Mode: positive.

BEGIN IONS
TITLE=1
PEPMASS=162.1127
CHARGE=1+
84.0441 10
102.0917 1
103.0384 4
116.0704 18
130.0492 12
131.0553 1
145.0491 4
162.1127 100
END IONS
Ion formula C7H16NO3+; adduct and structure open. RT = 18 s.
Annotated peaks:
- 162.1127 C7H16NO3+ (precursor)
- 116.0704 C5H10NO2+ loss of C2H6O
- 103.0384 C4H7O3+ loss of C3H9N
- 102.0917 C5H12NO+ loss of C2H4O2
- 84.0441 C4H6NO+ loss of C3H10O2

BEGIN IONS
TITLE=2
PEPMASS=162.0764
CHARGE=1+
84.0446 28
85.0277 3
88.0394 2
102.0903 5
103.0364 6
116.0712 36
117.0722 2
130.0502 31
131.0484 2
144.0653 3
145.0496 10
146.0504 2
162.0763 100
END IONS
C6H12NO4+; most likely C6H11NO4 as [M+H]+. No structure assigned. Likely class: Carboxylic acids and derivatives. RT = 19 s.
Annotated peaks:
- 162.0763 C6H12NO4+ (precursor)
- 145.0496 C6H9O4+ loss of NH3
- 144.0653 C6H10NO3+ loss of H2O
- 130.0502 C5H8NO3+ loss of CH4O
- 116.0712 C5H10NO2+ loss of CH2O2
- 88.0394 C3H6NO2+ loss of C3H6O2
- 85.0277 C4H5O2+ loss of C2H7NO2
- 84.0446 C4H6NO+ loss of C2H6O3
Structure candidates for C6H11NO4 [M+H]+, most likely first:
- 0.30 Glutamic acid gamma methyl ester, COC(=O)CCC(N)C(=O)O
- 0.70 none of these

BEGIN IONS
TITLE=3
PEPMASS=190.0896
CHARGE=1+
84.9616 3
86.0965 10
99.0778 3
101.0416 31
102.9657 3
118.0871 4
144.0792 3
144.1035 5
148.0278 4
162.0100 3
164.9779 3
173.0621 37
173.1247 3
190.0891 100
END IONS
C8H16NO2S+; most likely C8H15NO2S as [M+H]+. No structure assigned. Likely class: Carboxylic acids and derivatives. RT = 104 s.
Annotated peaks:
- 190.0891 C8H16NO2S+ (precursor)
- 173.0621 C8H13O2S+ loss of NH3
- 118.0871 C5H12NO2+ loss of C3H4S
- 101.0416 C5H9S+ loss of C3H7NO2
- 86.0965 C5H12N+ loss of C3H4O2S

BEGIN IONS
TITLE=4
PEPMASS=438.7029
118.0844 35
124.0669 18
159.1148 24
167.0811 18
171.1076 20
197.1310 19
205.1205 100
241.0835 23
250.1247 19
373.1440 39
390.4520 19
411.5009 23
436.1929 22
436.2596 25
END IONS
Not annotated. RT = 110 s

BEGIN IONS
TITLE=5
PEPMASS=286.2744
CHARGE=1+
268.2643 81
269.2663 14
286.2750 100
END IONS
C17H36NO2+; most likely C17H35NO2 as [M+H]+. No structure assigned. RT = 358 s.
Annotated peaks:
- 286.2750 C17H36NO2+ (precursor)
- 268.2643 C17H34NO+ loss of H2O

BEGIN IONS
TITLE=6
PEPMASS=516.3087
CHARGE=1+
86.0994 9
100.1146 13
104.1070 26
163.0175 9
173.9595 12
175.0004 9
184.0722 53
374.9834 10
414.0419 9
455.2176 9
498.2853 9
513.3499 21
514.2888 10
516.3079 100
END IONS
[M+H]+ of LPC 18:4, C26H46NO7P (rule-based lipid annotation). RT = 369 s.
Annotated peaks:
- 516.3079 C26H47NO7P+ (precursor)
- 184.0722 C9H12O4+•
- 175.0004 C2H8O7P+
- 173.9595 C4HNO5P+
- 104.1070 C5H14NO+

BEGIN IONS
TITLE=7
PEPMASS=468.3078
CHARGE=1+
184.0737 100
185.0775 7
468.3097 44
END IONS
Ion formula C22H47NO7P+; adduct and structure open. Likely class: Glycerophospholipids. RT = 371 s.
Annotated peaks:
- 468.3097 C22H47NO7P+ (precursor)
- 184.0737 C5H15NO4P+

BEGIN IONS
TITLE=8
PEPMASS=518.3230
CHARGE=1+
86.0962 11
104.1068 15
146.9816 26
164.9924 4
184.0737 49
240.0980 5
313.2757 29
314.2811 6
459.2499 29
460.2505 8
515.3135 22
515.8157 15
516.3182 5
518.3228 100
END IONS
Ion formula C24H50NNaO7P+; adduct and structure open. Likely class: Glycerophospholipids. RT = 424 s.
Annotated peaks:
- 518.3228 C24H50NNaO7P+ (precursor)
- 313.2757 C22H35N+•
- 164.9924 C2H7NaO5P+
- 146.9816 C2H5NaO4P+
- 104.1068 C5H14NO+
- 86.0962 C5H12N+

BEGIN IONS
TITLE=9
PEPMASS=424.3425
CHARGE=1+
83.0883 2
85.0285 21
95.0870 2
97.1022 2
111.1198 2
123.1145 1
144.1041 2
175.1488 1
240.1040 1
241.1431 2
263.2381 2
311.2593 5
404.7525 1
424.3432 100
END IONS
Ion formula C25H46NO4+; adduct and structure open. Likely class: Fatty Acyls. RT = 439 s.
Annotated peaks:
- 424.3432 C25H46NO4+ (precursor)
- 241.1431 C13H21O4+ loss of C12H25N
- 175.1488 C13H19+
- 85.0285 C4H5O2+

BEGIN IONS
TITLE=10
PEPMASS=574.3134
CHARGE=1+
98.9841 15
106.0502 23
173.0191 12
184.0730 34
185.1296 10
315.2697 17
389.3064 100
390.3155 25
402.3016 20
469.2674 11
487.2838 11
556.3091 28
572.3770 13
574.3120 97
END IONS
Lipid LPS 22:4 (C28H48NO9P, [M+H]+); chains and positions are not fixed. RT = 454 s.
Annotated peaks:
- 574.3120 C28H49NO9P+ (precursor)
- 184.0730 C5H15NO4P+
- 106.0502 C3H8NO3+
- 98.9841 H4O4P+

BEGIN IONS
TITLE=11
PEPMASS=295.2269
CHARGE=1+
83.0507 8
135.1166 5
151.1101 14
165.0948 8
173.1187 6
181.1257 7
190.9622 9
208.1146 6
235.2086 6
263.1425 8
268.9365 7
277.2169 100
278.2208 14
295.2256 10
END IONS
Ion formula C18H31O3+; adduct and structure open. RT = 455 s.
Annotated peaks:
- 295.2256 C18H31O3+ (precursor)
- 277.2169 C18H29O2+ loss of H2O
- 135.1166 C10H15+ loss of C8H16O3

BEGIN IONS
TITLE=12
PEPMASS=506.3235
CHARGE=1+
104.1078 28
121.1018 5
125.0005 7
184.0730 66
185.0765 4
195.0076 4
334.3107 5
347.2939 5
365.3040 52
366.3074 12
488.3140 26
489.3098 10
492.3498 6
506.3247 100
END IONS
Ion formula C25H49NO7P+; adduct and structure open. Likely class: Glycerophospholipids. RT = 460 s.
Annotated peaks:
- 506.3247 C25H49NO7P+ (precursor)
- 488.3140 C25H47NO6P+ loss of H2O
- 365.3040 C23H41O3+ loss of C2H8NO4P
- 347.2939 C23H39O2+ loss of C2H10NO5P
- 334.3107 C22H40NO+ loss of C3H9O6P
- 184.0730 C5H15NO4P+
- 125.0005 C2H6O4P+
- 121.1018 C9H13+
- 104.1078 C5H14NO+

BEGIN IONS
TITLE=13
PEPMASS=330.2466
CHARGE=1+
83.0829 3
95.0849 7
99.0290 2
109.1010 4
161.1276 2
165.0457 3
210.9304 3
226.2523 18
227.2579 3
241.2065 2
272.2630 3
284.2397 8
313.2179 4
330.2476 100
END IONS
Ion formula C18H36NO2S+; adduct and structure open. RT = 467 s.
Annotated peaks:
- 330.2476 C18H36NO2S+ (precursor)
- 284.2397 C17H34NS+ loss of CH2O2
- 226.2523 C15H32N+ loss of C3H4O2S
- 109.1010 C8H13+
- 95.0849 C7H11+

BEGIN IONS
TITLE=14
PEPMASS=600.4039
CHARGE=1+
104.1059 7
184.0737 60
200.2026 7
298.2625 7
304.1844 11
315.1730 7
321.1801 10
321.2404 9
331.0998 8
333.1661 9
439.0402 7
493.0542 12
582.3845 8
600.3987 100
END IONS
Fragments are those of a lysophosphatidylcholine. Mass fits LPC 24:4, C32H58NO7P, as [M+H]+. RT = 505 s.
Annotated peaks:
- 600.3987 C32H59NO7P+ (precursor)
- 184.0737 C5H15NO4P+

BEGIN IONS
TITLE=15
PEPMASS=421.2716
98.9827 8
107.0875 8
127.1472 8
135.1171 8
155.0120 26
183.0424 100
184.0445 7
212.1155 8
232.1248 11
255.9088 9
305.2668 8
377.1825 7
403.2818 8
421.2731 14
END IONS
Unassigned. RT = 519 s

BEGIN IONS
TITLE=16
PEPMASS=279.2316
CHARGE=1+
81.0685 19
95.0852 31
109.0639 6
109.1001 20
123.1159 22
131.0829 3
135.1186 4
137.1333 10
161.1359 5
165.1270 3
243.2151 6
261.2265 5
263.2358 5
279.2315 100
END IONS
Ion formula C18H31O2+; adduct and structure open. RT = 533 s.
Annotated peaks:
- 279.2315 C18H31O2+ (precursor)
- 165.1270 C11H17O+ loss of C7H14O
- 137.1333 C10H17+ loss of C8H14O2
- 123.1159 C9H15+ loss of C9H16O2
- 109.1001 C8H13+ loss of C10H18O2
- 109.0639 C7H9O+ loss of C11H22O
- 95.0852 C7H11+ loss of C11H20O2

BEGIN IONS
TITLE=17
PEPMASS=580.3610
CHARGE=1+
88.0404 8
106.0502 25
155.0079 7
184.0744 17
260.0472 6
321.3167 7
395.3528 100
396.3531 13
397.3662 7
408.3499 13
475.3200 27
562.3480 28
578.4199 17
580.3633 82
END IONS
C28H55NO9P+; most likely C28H54NO9P as [M+H]+. No structure assigned. Likely class: Glycerophospholipids. RT = 555 s.
Annotated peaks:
- 580.3633 C28H55NO9P+ (precursor)
- 397.3662 C25H49O3+ loss of C3H6NO6P
- 395.3528 C25H47O3+ loss of C3H8NO6P
- 260.0472 C13H11NO3P+
- 106.0502 C3H8NO3+

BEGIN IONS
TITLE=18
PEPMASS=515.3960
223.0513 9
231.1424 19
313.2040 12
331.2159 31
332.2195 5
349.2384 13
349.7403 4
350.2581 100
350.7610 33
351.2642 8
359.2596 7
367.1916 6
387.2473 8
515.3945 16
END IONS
Not annotated. RT = 559 s

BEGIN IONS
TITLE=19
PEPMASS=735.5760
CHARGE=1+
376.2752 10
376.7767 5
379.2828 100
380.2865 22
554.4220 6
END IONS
Ion formula C42H80NaO8+; adduct and structure open. Likely class: Glycerolipids. RT = 564 s.
Annotated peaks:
- 379.2828 C21H40NaO4+
- 376.2752 C27H36O+•

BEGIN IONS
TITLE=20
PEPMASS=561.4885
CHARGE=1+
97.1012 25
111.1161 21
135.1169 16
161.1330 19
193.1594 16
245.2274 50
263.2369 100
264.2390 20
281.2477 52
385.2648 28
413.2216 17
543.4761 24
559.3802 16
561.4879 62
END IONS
Ion formula C36H65O4+; adduct and structure open. Likely class: Fatty Acyls. RT = 570 s.
Annotated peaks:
- 561.4879 C36H65O4+ (precursor)
- 543.4761 C36H63O3+ loss of H2O
- 281.2477 C18H33O2+
- 263.2369 C18H31O+
- 193.1594 C13H21O+
- 161.1330 C12H17+
- 135.1169 C10H15+
- 111.1161 C8H15+
- 97.1012 C7H13+

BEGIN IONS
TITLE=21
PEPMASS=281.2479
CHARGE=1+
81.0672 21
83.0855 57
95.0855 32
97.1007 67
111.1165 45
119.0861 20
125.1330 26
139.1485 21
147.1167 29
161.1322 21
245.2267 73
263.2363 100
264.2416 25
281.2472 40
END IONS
Ion formula C18H33O2+; adduct and structure open. Likely class: Fatty Acyls. RT = 573 s.
Annotated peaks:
- 281.2472 C18H33O2+ (precursor)
- 263.2363 C18H31O+ loss of H2O
- 245.2267 C18H29+ loss of 2 H2O
- 147.1167 C11H15+ loss of C7H18O2
- 139.1485 C10H19+ loss of C8H14O2
- 125.1330 C9H17+ loss of C9H16O2
- 119.0861 C9H11+ loss of C9H22O2
- 111.1165 C8H15+ loss of C10H18O2
- 97.1007 C7H13+ loss of C11H20O2
- 95.0855 C7H11+ loss of C11H22O2
- 83.0855 C6H11+ loss of C12H22O2

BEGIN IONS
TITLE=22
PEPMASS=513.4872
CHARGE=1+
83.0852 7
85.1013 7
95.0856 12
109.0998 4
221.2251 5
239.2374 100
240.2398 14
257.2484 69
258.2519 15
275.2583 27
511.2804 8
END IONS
Ion formula C32H65O4+; adduct and structure open. RT = 599 s.
Annotated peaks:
- 275.2583 C16H35O3+
- 239.2374 C16H31O+
- 95.0856 C7H11+
- 85.1013 C6H13+
- 83.0852 C6H11+

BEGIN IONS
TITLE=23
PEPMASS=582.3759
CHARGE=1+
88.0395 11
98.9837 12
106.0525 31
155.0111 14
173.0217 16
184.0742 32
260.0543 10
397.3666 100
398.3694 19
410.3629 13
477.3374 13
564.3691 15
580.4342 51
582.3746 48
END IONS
Lipid LPS 22:0 (C28H56NO9P, [M+H]+); chains and positions are not fixed. RT = 620 s.
Annotated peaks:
- 582.3746 C28H57NO9P+ (precursor)
- 410.3629 C25H48NO3+ loss of C3H9O6P
- 397.3666 C25H49O3+ loss of C3H8NO6P
- 184.0742 C5H15NO4P+
- 173.0217 C3H10O6P+
- 155.0111 C3H8O5P+
- 98.9837 H4O4P+
- 88.0395 C3H6NO2+

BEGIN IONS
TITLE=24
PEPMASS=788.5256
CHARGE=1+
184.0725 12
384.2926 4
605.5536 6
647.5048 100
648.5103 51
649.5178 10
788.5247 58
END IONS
Ion formula C45H75NO8P+; adduct and structure open. Likely class: Glycerophospholipids. RT = 723 s.
Annotated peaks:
- 788.5247 C45H75NO8P+ (precursor)
- 649.5178 C43H69O4+ loss of C2H6NO4P
- 648.5103 C39H71NO4P+ loss of C6H4O4
- 647.5048 C43H67O4+ loss of C2H8NO4P
- 184.0725 C5H15NO4P+

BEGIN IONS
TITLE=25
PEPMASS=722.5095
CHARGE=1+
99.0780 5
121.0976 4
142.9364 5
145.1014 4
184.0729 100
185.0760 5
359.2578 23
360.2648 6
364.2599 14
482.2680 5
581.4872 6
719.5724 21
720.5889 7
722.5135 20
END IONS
Ion formula C41H73NO7P+; adduct and structure open. Likely class: Glycerophospholipids. RT = 762 s.
Annotated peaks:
- 722.5135 C41H73NO7P+ (precursor)
- 482.2680 C25H41NO6P+
- 364.2599 C18H39NO4P+
- 359.2578 C23H35O3+
- 184.0729 C5H15NO4P+
- 145.1014 C11H13+

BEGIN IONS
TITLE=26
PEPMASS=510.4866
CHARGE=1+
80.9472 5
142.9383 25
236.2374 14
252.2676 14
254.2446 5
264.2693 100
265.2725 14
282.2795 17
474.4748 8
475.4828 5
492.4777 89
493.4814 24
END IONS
ceramide; Cer 18:1;O2/14:0; C32H63NO3; [M+H]+. RT = 771 s.
Annotated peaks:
- 492.4777 C32H62NO2+ loss of H2O
- 282.2795 C18H36NO+
- 264.2693 C18H34N+
- 252.2676 C17H34N+
- 236.2374 C16H30N+

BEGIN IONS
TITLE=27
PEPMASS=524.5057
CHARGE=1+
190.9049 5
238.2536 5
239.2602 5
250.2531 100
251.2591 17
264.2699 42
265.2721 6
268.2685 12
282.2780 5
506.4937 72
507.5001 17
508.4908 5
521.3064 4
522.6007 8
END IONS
Fragments are those of a ceramide. Mass fits Cer 33:1;O2, C33H65NO3, as [M+H]+. Only the total of carbons and double bonds is known. RT = 793 s.
Annotated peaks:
- 506.4937 C33H64NO2+ loss of H2O
- 282.2780 C18H36NO+
- 250.2531 C17H32N+
- 238.2536 C16H32N+

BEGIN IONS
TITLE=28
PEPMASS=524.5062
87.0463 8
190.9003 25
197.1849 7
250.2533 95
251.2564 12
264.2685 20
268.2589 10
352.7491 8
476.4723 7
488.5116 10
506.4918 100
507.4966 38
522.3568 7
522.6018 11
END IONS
Unknown. RT = 796 s

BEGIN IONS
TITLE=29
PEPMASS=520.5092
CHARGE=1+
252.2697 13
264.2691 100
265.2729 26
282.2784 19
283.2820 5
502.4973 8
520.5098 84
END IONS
Ion formula C34H66NO2+; adduct and structure open. Likely class: Sphingolipids. RT = 817 s.
Annotated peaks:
- 520.5098 C34H66NO2+ (precursor)
- 502.4973 C34H64NO+ loss of H2O
- 282.2784 C18H36NO+
- 264.2691 C18H34N+

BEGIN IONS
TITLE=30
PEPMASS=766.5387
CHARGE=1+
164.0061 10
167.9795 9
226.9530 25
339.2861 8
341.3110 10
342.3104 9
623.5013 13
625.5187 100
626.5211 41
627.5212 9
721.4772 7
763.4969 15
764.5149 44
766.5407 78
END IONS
phosphatidylethanolamine; PE 38:5; C43H76NO8P; [M+H]+. Only the total of carbons and double bonds is known. RT = 878 s.
Annotated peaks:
- 766.5407 C43H77NO8P+ (precursor)
- 625.5187 C41H69O4+ loss of C2H8NO4P

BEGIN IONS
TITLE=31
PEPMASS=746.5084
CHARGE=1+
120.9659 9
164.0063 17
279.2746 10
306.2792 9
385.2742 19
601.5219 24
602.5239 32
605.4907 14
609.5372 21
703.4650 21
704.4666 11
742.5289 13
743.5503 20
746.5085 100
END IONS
Ion formula C41H74NNaO7P+; adduct and structure open. Likely class: Glycerophospholipids. This ion alone may not settle the call. RT = 879 s.
Annotated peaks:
- 746.5085 C41H74NNaO7P+ (precursor)
- 703.4650 C39H69NaO7P+ loss of C2H5N
- 609.5372 C38H74O3P+ loss of C3NNaO4
- 385.2742 C25H37O3+
- 306.2792 C20H36NO+

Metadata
Organism or sample type: Mus musculus
Instrument: Bruker impact HD (Q-TOF)
Preparation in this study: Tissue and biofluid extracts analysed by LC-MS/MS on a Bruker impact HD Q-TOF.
This injection: time: embryonic day 17.5; material: maternal small intestine; treatment: saline (vehicle control)
Study: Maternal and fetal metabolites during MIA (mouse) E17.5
Keywords: Microbiome, pregnancy, fetomaternal
Accession: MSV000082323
